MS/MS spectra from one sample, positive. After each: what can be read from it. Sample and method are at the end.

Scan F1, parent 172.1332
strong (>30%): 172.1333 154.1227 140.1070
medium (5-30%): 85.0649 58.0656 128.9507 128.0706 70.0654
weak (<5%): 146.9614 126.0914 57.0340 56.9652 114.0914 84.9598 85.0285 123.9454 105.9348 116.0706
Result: C9H18NO2+; most likely C9H17NO2 as [M+H]+. No structure assigned. Observed at 21 s.
Peaks:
- 57.0340 C3H5O+
- 58.0656 C3H8N+
- 70.0654 C4H8N+
- 85.0285 C4H5O2+ loss of C5H13N
- 85.0649 C5H9O+ loss of C4H9NO
- 114.0914 C6H12NO+ loss of C3H6O
- 116.0706 C5H10NO2+ loss of C4H8
- 126.0914 C7H12NO+ loss of C2H6O
- 128.0706 C6H10NO2+ loss of C3H8
- 140.1070 C8H14NO+ loss of CH4O
- 154.1227 C9H16NO+ loss of H2O
- 172.1333 C9H18NO2+ precursor
Candidates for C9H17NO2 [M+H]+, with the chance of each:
- gabapentin, NCC1(CC(=O)O)CCCCC1: 0.17
- none of these: 0.83

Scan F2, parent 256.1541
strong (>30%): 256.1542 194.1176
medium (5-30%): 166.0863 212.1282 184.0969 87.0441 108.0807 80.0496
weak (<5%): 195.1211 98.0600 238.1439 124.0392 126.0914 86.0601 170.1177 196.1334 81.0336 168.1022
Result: Ion formula C13H22NO4+; adduct and structure open. Observed at 24 s.
Peaks:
- 80.0496 C5H6N+
- 86.0601 C4H8NO+
- 87.0441 C4H7O2+
- 98.0600 C5H8NO+
- 108.0807 C7H10N+
- 124.0392 C6H6NO2+
- 126.0914 C7H12NO+
- 166.0863 C9H12NO2+ loss of C4H10O2
- 170.1177 C9H16NO2+ loss of C4H6O2
- 184.0969 C9H14NO3+ loss of C4H8O
- 194.1176 C11H16NO2+ loss of C2H6O2
- 196.1334 C11H18NO2+ loss of C2H4O2
- 212.1282 C11H18NO3+ loss of C2H4O
- 238.1439 C13H20NO3+ loss of H2O
- 256.1542 C13H22NO4+ precursor

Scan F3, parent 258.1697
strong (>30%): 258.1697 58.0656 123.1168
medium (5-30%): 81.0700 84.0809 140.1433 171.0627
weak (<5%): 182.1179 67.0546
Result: C13H24NO4+; most likely C13H23NO4 as [M+H]+. No structure assigned. Observed at 53 s.
Peaks:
- 58.0656 C3H8N+
- 81.0700 C6H9+
- 84.0809 C5H10N+
- 123.1168 C9H15+
- 140.1433 C9H18N+
- 258.1697 C13H24NO4+ precursor
Candidates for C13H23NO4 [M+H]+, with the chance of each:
- 4-oxo-4-(2,2,6,6-tetramethylpiperidin-4-yl)oxybutanoic acid, CC1(C)CC(OC(=O)CCC(=O)O)CC(C)(C)N1: 0.39
- COC(=O)CC(=O)OC1CC(C)(C)NC(C)(C)C1: 0.07
- none of these: 0.54

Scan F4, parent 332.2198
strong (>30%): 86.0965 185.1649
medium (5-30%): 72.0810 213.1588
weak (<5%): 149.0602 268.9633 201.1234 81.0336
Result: C15H30N3O5+; most likely C15H29N3O5 as [M+H]+. No structure assigned. Observed at 47 s.
Peaks:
- 72.0810 C4H10N+
- 86.0965 C5H12N+
- 185.1649 C10H21N2O+
- 213.1588 C11H21N2O2+
Candidates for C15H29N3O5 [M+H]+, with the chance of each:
- Leu-Val-Thr, CC(C)CC(N)C(=O)NC(C(=O)NC(C(=O)O)C(C)O)C(C)C: 0.09
- Ile-Val-Thr, CCC(C)C(N)C(=O)NC(C(=O)NC(C(=O)O)C(C)O)C(C)C: 0.03
- none of these: 0.88

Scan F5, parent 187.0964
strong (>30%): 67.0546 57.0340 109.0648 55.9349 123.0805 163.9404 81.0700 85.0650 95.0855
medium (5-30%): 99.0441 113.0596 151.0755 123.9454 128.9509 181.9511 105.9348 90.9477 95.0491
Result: Ion formula C9H15O4+; adduct and structure open. Observed at 36 s.
Peaks:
- 57.0340 C3H5O+
- 67.0546 C5H7+
- 81.0700 C6H9+
- 85.0650 C5H9O+
- 95.0491 C6H7O+ loss of C3H8O3
- 95.0855 C7H11+ loss of C2H4O4
- 99.0441 C5H7O2+ loss of C4H8O2
- 109.0648 C7H9O+ loss of C2H6O3
- 113.0596 C6H9O2+ loss of C3H6O2
- 123.0805 C8H11O+ loss of CH2O2 + H2O
- 151.0755 C9H11O2+ loss of 2 H2O

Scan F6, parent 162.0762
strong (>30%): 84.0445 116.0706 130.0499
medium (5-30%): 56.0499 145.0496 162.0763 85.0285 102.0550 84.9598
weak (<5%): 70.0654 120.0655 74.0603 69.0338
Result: Putatively Glutamic acid gamma methyl ester (C6H11NO4, [M+H]+): C(CC(=O)OC)C(N)C(=O)O. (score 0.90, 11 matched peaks). Observed at 20 s.
Peaks:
- 56.0499 C3H6N+
- 84.0445 C4H6NO+ loss of C2H6O3
- 85.0285 C4H5O2+ loss of C2H7NO2
- 102.0550 C4H8NO2+ from *CCC(N)C(=O)O
- 116.0706 C5H10NO2+ loss of CH2O2
- 130.0499 C5H8NO3+ loss of CH4O
- 145.0496 C6H9O4+ loss of NH3
- 162.0763 C6H12NO4+ precursor

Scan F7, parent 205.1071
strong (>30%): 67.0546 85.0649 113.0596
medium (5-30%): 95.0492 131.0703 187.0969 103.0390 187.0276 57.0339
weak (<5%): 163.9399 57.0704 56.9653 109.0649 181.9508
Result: C9H17O5+; most likely C9H16O5 as [M+H]+. No structure assigned. Observed at 52 s.
Peaks:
- 57.0339 C3H5O+
- 67.0546 C5H7+
- 85.0649 C5H9O+
- 95.0492 C6H7O+
- 103.0390 C4H7O3+
- 113.0596 C6H9O2+ loss of C3H8O3
- 131.0703 C6H11O3+ loss of C3H6O2
- 187.0969 C9H15O4+ loss of H2O
Candidates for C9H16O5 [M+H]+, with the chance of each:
- 2,3-dihydroxypropyl 5-hydroxy-2-methylidenepentanoate, C=C(CCCO)C(=O)OCC(O)CO: 0.14
- none of these: 0.86

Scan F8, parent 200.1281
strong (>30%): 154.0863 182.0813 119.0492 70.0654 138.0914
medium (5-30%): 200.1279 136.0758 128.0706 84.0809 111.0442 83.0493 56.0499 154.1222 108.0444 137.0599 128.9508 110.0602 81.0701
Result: C10H18NO3+; most likely C10H17NO3 as [M+H]+. No structure assigned. Observed at 25 s.
Peaks:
- 56.0499 C3H6N+
- 70.0654 C4H8N+
- 81.0701 C6H9+
- 83.0493 C5H7O+
- 84.0809 C5H10N+
- 108.0444 C6H6NO+ loss of C4H12O2
- 110.0602 C6H8NO+ loss of C4H10O2
- 111.0442 C6H7O2+ loss of C4H11NO
- 119.0492 C8H7O+ loss of C2H11NO2
- 128.0706 C6H10NO2+ loss of C4H8O
- 136.0758 C8H10NO+ loss of C2H8O2
- 137.0599 C8H9O2+ loss of C2H9NO
- 138.0914 C8H12NO+ loss of C2H6O2
- 154.0863 C8H12NO2+ loss of C2H6O
- 154.1222 C9H16NO+ loss of CH2O2
- 200.1279 C10H18NO3+ precursor

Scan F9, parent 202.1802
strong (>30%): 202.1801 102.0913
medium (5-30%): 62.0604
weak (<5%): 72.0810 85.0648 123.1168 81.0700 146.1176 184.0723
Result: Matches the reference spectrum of 4-Hydroxy-1-(2-hydroxyethyl)-2,2,6,6-tetramethylpiperidine. Formula C11H23NO2, ion [M+H]+, structure CC1(C)CC(O)CC(C)(C)N1CCO. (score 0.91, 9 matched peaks). Observed at 21 s.
Peaks:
- 62.0604 C2H8NO+
- 81.0700 C6H9+
- 85.0648 C5H9O+
- 102.0913 C5H12NO+
- 123.1168 C9H15+ loss of C2H9NO2
- 146.1176 C7H16NO2+ loss of C4H8
- 202.1801 C11H24NO2+ precursor

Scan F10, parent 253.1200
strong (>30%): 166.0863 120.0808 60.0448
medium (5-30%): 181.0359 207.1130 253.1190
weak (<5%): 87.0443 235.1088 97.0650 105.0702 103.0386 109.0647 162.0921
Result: Ser-phe, NC(CO)C(=O)NC(Cc1ccccc1)C(=O)O or a close isomer (C12H16N2O4, [M+H]+). Observed at 50 s.
Peaks:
- 60.0448 C2H6NO+
- 87.0443 C4H7O2+
- 97.0650 C6H9O+
- 103.0386 C4H7O3+
- 105.0702 C8H9+
- 109.0647 C7H9O+
- 120.0808 C8H10N+
- 166.0863 C9H12NO2+ loss of C3H5NO2
- 181.0359 C8H7NO4+•
- 207.1130 C11H15N2O2+ loss of CH2O2
- 235.1088 C12H15N2O3+ loss of H2O
- 253.1190 C12H17N2O4+ precursor
Candidates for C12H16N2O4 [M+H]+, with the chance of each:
- Ser-phe, NC(CO)C(=O)NC(Cc1ccccc1)C(=O)O: 0.97
- none of these: 0.03

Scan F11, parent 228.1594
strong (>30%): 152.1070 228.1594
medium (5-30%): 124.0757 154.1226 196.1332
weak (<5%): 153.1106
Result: Ion formula C12H22NO3+; adduct and structure open. Observed at 31 s.
Peaks:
- 124.0757 C7H10NO+
- 152.1070 C9H14NO+ loss of C3H8O2
- 154.1226 C9H16NO+ loss of C3H6O2
- 196.1332 C11H18NO2+ loss of CH4O
- 228.1594 C12H22NO3+ precursor

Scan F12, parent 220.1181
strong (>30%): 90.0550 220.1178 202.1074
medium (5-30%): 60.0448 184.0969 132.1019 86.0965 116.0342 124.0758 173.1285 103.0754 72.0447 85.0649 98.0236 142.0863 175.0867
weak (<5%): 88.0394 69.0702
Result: Level 2: pantothenic acid | C9H17NO5 | [M+H]+ | CC(C)(CO)C(O)C(=O)NCCC(=O)O. Observed at 35 s.
Peaks:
- 69.0702 C5H9+
- 72.0447 C3H6NO+
- 85.0649 C5H9O+
- 86.0965 C5H12N+
- 90.0550 C3H8NO2+
- 98.0236 C4H4NO2+
- 103.0754 C5H11O2+ from *C(O)C(C)(C)CO
- 116.0342 C4H6NO3+ from *C(=O)NCCC(=O)O
- 124.0758 C7H10NO+ loss of C2H8O4
- 142.0863 C7H12NO2+ loss of C2H6O3
- 184.0969 C9H14NO3+ loss of 2 H2O
- 202.1074 C9H16NO4+ loss of H2O
- 220.1178 C9H18NO5+ precursor

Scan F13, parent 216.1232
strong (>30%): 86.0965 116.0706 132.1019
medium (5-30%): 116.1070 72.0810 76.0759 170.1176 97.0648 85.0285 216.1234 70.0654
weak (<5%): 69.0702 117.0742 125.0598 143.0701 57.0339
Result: C10H18NO4+; most likely C10H17NO4 as [M+H]+. No structure assigned. Observed at 32 s.
Peaks:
- 70.0654 C4H8N+
- 72.0810 C4H10N+
- 76.0759 C3H10NO+
- 85.0285 C4H5O2+
- 86.0965 C5H12N+
- 97.0648 C6H9O+
- 116.0706 C5H10NO2+
- 116.1070 C6H14NO+
- 132.1019 C6H14NO2+ loss of C4H4O2
- 170.1176 C9H16NO2+ loss of CH2O2
- 216.1234 C10H18NO4+ precursor
Candidates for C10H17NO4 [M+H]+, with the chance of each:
- 4-methyl-2-(4-oxobutanoylamino)pentanoic acid, CC(C)CC(NC(=O)CCC=O)C(=O)O: 0.26
- CCC(C)C(NC(=O)CCC=O)C(=O)O (in silico): 0.11
- none of these: 0.63

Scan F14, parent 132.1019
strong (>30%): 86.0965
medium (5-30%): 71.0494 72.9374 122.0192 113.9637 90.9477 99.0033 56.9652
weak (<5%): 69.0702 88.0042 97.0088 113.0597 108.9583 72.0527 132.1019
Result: Ion formula C6H14NO2+; adduct and structure open. Class: Carboxylic acids and derivatives. Possibly formed in the source. Observed at 35 s.
Peaks:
- 69.0702 C5H9+ loss of CH5NO2
- 71.0494 C4H7O+ loss of C2H7NO
- 86.0965 C5H12N+ loss of CH2O2
- 132.1019 C6H14NO2+ precursor

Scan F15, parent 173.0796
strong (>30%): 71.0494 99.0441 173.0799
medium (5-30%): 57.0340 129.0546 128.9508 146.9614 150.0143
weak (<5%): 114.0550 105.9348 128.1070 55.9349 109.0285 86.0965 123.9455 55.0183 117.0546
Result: Ion formula C8H13O4+; adduct and structure open. Observed at 26 s.
Peaks:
- 57.0340 C3H5O+
- 71.0494 C4H7O+
- 99.0441 C5H7O2+ loss of C3H6O2
- 129.0546 C6H9O3+ loss of C2H4O
- 173.0799 C8H13O4+ precursor
Candidates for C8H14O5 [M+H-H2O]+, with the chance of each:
- 2,3-dihydroxypropyl 5-oxopentanoate, O=CCCCC(=O)OCC(O)CO: 0.22
- 1,3-dihydroxypropan-2-yl 4-oxopentanoate, CC(=O)CCC(=O)OC(CO)CO: 0.03
- none of these: 0.75

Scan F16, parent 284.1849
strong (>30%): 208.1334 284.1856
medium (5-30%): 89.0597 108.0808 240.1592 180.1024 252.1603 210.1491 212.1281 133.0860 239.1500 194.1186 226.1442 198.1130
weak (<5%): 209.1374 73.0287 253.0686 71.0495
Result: Ion formula C15H26NO4+; adduct and structure open. Observed at 49 s.
Peaks:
- 73.0287 C3H5O2+
- 108.0808 C7H10N+
- 180.1024 C10H14NO2+
- 194.1186 C11H16NO2+ loss of C4H10O2
- 198.1130 C10H16NO3+ loss of C5H10O
- 208.1334 C12H18NO2+ loss of C3H8O2
- 210.1491 C12H20NO2+ loss of C3H6O2
- 212.1281 C11H18NO3+ loss of C4H8O
- 226.1442 C12H20NO3+ loss of C3H6O
- 240.1592 C13H22NO3+ loss of C2H4O
- 252.1603 C14H22NO3+ loss of CH4O
- 284.1856 C15H26NO4+ precursor

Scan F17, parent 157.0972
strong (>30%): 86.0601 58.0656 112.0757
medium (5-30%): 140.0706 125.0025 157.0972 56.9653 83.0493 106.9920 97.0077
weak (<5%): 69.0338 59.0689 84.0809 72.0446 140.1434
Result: C7H13N2O2+; most likely C7H12N2O2 as [M+H]+. No structure assigned. Observed at 22 s.
Peaks:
- 58.0656 C3H8N+ loss of C4H5NO2
- 69.0338 C4H5O+ loss of C3H8N2O
- 83.0493 C5H7O+ loss of C2H6N2O
- 86.0601 C4H8NO+ loss of C3H5NO
- 112.0757 C6H10NO+ loss of CH3NO
- 140.0706 C7H10NO2+ loss of NH3
- 157.0972 C7H13N2O2+ precursor
Candidates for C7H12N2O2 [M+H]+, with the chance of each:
- N-[(2S)-2-aminopropanoyl]-2-methylprop-2-enamide, C=C(C)C(=O)NC(=O)C(C)N: 0.06
- 3,3,6-trimethylpiperazine-2,5-dione, CC1NC(=O)C(C)(C)NC1=O: 0.04
- none of these: 0.90

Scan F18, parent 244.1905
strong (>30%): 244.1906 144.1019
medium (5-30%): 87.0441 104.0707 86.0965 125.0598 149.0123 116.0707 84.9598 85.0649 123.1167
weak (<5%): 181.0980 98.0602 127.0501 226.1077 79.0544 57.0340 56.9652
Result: C13H26NO3+; most likely C13H25NO3 as [M+H]+. No structure assigned. Observed at 32 s.
Peaks:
- 57.0340 C3H5O+
- 79.0544 C6H7+
- 85.0649 C5H9O+
- 86.0965 C5H12N+
- 87.0441 C4H7O2+
- 98.0602 C5H8NO+
- 104.0707 C4H10NO2+
- 116.0707 C5H10NO2+
- 123.1167 C9H15+
- 125.0598 C7H9O2+
- 144.1019 C7H14NO2+
- 244.1906 C13H26NO3+ precursor
Candidates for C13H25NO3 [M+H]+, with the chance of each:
- CC1(C)CC(O)CC(C)(C)N1CCCC(=O)O: 0.10
- none of these: 0.90

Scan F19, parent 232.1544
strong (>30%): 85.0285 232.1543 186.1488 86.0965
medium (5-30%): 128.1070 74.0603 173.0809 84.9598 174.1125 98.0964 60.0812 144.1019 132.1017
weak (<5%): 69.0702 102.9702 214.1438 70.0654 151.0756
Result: Level 3: CAR 4:0 | C11H21NO4 | [M+H]+. The spectrum gives chain length, not branching or attachment site. Observed at 41 s.
Peaks:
- 60.0812 C3H10N+
- 69.0702 C5H9+
- 74.0603 C3H8NO+
- 85.0285 C4H5O2+
- 86.0965 C5H12N+
- 98.0964 C6H12N+
- 128.1070 C7H14NO+
- 132.1017 C6H14NO2+
- 144.1019 C7H14NO2+ loss of C4H8O2
- 173.0809 C8H13O4+ loss of C3H9N
- 174.1125 C8H16NO3+ loss of C3H6O
- 186.1488 C10H20NO2+ loss of CH2O2
- 214.1438 C11H20NO3+ loss of H2O
- 232.1543 C11H22NO4+ precursor

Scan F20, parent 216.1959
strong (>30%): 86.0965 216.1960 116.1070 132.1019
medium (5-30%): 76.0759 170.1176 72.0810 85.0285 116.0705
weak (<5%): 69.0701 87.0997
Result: C12H26NO2+; most likely C12H25NO2 as [M+H]+. No structure assigned. Observed at 30 s.
Peaks:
- 72.0810 C4H10N+
- 76.0759 C3H10NO+
- 85.0285 C4H5O2+
- 86.0965 C5H12N+
- 116.0705 C5H10NO2+
- 116.1070 C6H14NO+
- 132.1019 C6H14NO2+ loss of C6H12
- 216.1960 C12H26NO2+ precursor
Candidates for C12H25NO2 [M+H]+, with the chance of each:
- 1-(2-hydroxypropyl)-2,2,6,6-tetramethylpiperidin-4-ol, CC(O)CN1C(C)(C)CC(O)CC1(C)C: 0.08
- 4-methyl-2-(3-methylpentan-2-ylamino)pentanoic acid, CCC(C)C(C)NC(CC(C)C)C(=O)O: 0.05
- none of these: 0.87

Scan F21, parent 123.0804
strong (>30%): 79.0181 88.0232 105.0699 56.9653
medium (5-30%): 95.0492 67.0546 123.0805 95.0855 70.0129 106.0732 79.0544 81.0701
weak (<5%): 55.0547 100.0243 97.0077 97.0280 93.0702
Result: C8H11O+; most likely C8H10O as [M+H]+. No structure assigned. Observed at 49 s.
Peaks:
- 55.0547 C4H7+ loss of C4H4O
- 67.0546 C5H7+ loss of C3H4O
- 79.0181 C5H3O+ loss of C3H8
- 79.0544 C6H7+ loss of C2H4O
- 81.0701 C6H9+ loss of C2H2O
- 95.0492 C6H7O+ loss of C2H4
- 95.0855 C7H11+ loss of CO
- 105.0699 C8H9+ loss of H2O
- 123.0805 C8H11O+ precursor

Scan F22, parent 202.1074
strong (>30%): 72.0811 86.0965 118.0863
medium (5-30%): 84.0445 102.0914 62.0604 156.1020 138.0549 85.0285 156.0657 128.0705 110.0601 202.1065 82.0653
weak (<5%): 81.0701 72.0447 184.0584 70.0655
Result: C9H16NO4+; most likely C9H15NO4 as [M+H]+. No structure assigned. Observed at 23 s.
Peaks:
- 62.0604 C2H8NO+
- 72.0811 C4H10N+
- 81.0701 C6H9+
- 82.0653 C5H8N+
- 84.0445 C4H6NO+
- 85.0285 C4H5O2+
- 86.0965 C5H12N+
- 102.0914 C5H12NO+
- 110.0601 C6H8NO+ loss of C3H8O3
- 118.0863 C5H12NO2+ loss of C4H4O2
- 128.0705 C6H10NO2+ loss of C3H6O2
- 138.0549 C7H8NO2+ loss of C2H8O2
- 156.0657 C7H10NO3+ loss of C2H6O
- 156.1020 C8H14NO2+ loss of CH2O2
- 202.1065 C9H16NO4+ precursor

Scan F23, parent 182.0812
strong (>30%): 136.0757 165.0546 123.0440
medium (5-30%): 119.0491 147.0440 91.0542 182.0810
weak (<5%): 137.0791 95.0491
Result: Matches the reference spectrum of Tyrosine. Formula C9H11NO3, ion [M+H]+, structure NC(Cc1ccc(O)cc1)C(=O)O. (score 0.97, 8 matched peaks). Observed at 21 s.
Peaks:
- 91.0542 C7H7+ loss of C2H5NO3
- 95.0491 C6H7O+ loss of C3H5NO2
- 119.0491 C8H7O+ loss of CH5NO2
- 123.0440 C7H7O2+ loss of C2H5NO
- 136.0757 C8H10NO+ loss of CH2O2
- 147.0440 C9H7O2+ loss of H2O + NH3
- 165.0546 C9H9O3+ loss of NH3
- 182.0810 C9H12NO3+ precursor

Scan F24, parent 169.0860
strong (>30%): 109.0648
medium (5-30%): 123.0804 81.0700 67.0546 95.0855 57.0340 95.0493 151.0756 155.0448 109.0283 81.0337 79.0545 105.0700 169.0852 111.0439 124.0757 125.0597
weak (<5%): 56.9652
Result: Ion formula C9H13O3+; adduct and structure open. Observed at 33 s.
Peaks:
- 57.0340 C3H5O+
- 67.0546 C5H7+
- 79.0545 C6H7+ loss of C3H6O3
- 81.0337 C5H5O+ loss of C4H8O2
- 81.0700 C6H9+ loss of C3H4O3
- 95.0493 C6H7O+ loss of C3H6O2
- 95.0855 C7H11+ loss of C2H2O3
- 105.0700 C8H9+ loss of CH2O2 + H2O
- 109.0283 C6H5O2+ loss of C3H8O
- 109.0648 C7H9O+ loss of C2H4O2
- 111.0439 C6H7O2+ loss of C3H6O
- 123.0804 C8H11O+ loss of CH2O2
- 125.0597 C7H9O2+ loss of C2H4O
- 151.0756 C9H11O2+ loss of H2O
- 169.0852 C9H13O3+ precursor

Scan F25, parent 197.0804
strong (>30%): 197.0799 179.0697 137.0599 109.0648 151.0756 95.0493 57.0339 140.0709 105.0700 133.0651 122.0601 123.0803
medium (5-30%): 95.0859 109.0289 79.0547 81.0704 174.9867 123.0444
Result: Ion formula C10H13O4+; adduct and structure open. Observed at 45 s.
Peaks:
- 57.0339 C3H5O+
- 79.0547 C6H7+
- 81.0704 C6H9+
- 95.0493 C6H7O+
- 95.0859 C7H11+
- 105.0700 C8H9+ loss of C2H4O4
- 109.0289 C6H5O2+ loss of C4H8O2
- 109.0648 C7H9O+ loss of C3H4O3
- 123.0444 C7H7O2+ loss of C3H6O2
- 123.0803 C8H11O+ loss of C2H2O3
- 133.0651 C9H9O+ loss of CH2O2 + H2O
- 137.0599 C8H9O2+ loss of C2H4O2
- 151.0756 C9H11O2+ loss of CH2O2
- 179.0697 C10H11O3+ loss of H2O
- 197.0799 C10H13O4+ precursor

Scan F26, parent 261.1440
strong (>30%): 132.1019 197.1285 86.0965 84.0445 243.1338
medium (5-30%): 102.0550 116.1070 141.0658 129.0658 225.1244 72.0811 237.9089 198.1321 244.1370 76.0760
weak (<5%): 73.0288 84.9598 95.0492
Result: C11H21N2O5+; most likely C11H20N2O5 as [M+H]+. No structure assigned. Class: Carboxylic acids and derivatives. Observed at 41 s.
Peaks:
- 72.0811 C4H10N+
- 73.0288 C3H5O2+
- 76.0760 C3H10NO+
- 84.0445 C4H6NO+
- 86.0965 C5H12N+
- 102.0550 C4H8NO2+
- 116.1070 C6H14NO+
- 129.0658 C5H9N2O2+
- 132.1019 C6H14NO2+
- 141.0658 C6H9N2O2+
- 197.1285 C10H17N2O2+ loss of CH2O2 + H2O
- 225.1244 C11H17N2O3+ loss of 2 H2O
- 243.1338 C11H19N2O4+ loss of H2O
Candidates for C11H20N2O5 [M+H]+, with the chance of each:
- glutamylisoleucine, CCC(C)C(NC(=O)C(N)CCC(=O)O)C(=O)O: 0.43
- Glu-Leu, CC(C)CC(NC(=O)C(N)CCC(=O)O)C(=O)O: 0.03
- gamma-Glu-Ile, CCC(C)C(NC(=O)CCC(N)C(=O)O)C(=O)O: 0.03
- none of these: 0.51

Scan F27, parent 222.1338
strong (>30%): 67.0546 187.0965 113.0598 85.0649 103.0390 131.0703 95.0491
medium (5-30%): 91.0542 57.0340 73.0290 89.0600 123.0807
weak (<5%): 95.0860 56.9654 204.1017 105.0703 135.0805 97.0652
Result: C9H20NO5+; most likely C9H16O5 as [M+NH4]+. No structure assigned. Observed at 51 s.
Peaks:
- 57.0340 C3H5O+
- 67.0546 C5H7+
- 73.0290 C3H5O2+
- 85.0649 C5H9O+
- 89.0600 C4H9O2+
- 91.0542 C7H7+
- 95.0491 C6H7O+
- 95.0860 C7H11+
- 103.0390 C4H7O3+
- 113.0598 C6H9O2+
- 123.0807 C8H11O+ loss of CH9NO4
- 131.0703 C6H11O3+ loss of C3H9NO2
- 187.0965 C9H15O4+ loss of H2O + NH3

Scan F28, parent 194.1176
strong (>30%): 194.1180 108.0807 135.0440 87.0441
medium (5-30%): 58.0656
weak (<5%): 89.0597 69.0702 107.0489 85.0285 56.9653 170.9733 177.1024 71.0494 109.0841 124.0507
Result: Ion formula C11H16NO2+; adduct and structure open. Observed at 29 s.
Peaks:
- 58.0656 C3H8N+
- 69.0702 C5H9+
- 87.0441 C4H7O2+
- 107.0489 C7H7O+ loss of C4H9NO
- 108.0807 C7H10N+ loss of C4H6O2
- 135.0440 C8H7O2+ loss of C3H9N
- 194.1180 C11H16NO2+ precursor

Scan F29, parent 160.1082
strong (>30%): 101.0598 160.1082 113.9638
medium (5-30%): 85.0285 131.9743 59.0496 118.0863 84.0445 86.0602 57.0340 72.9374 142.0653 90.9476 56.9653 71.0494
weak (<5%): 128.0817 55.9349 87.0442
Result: C6H14N3O2+; most likely C6H13N3O2 as [M+H]+. No structure assigned. Observed at 26 s.
Peaks:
- 57.0340 C3H5O+
- 59.0496 C3H7O+
- 71.0494 C4H7O+ loss of C2H7N3O
- 84.0445 C4H6NO+ loss of C2H8N2O
- 85.0285 C4H5O2+ loss of C2H9N3
- 86.0602 C4H8NO+ loss of C2H6N2O
- 101.0598 C5H9O2+ loss of CH5N3
- 118.0863 C5H12NO2+ loss of CH2N2
- 128.0817 C5H10N3O+ loss of CH4O
- 160.1082 C6H14N3O2+ precursor
Candidates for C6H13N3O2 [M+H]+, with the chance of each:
- Guanidinobutyric acid methyl ester, COC(=O)CCCNC(=N)N: 0.35
- none of these: 0.65

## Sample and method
Source given for the study: environmental samples
Acquired on: Q Exactive
Preparation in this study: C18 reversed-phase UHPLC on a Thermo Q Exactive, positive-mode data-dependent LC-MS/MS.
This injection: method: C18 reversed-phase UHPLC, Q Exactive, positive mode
Data set: EMP 500 Metabolomics
Tags: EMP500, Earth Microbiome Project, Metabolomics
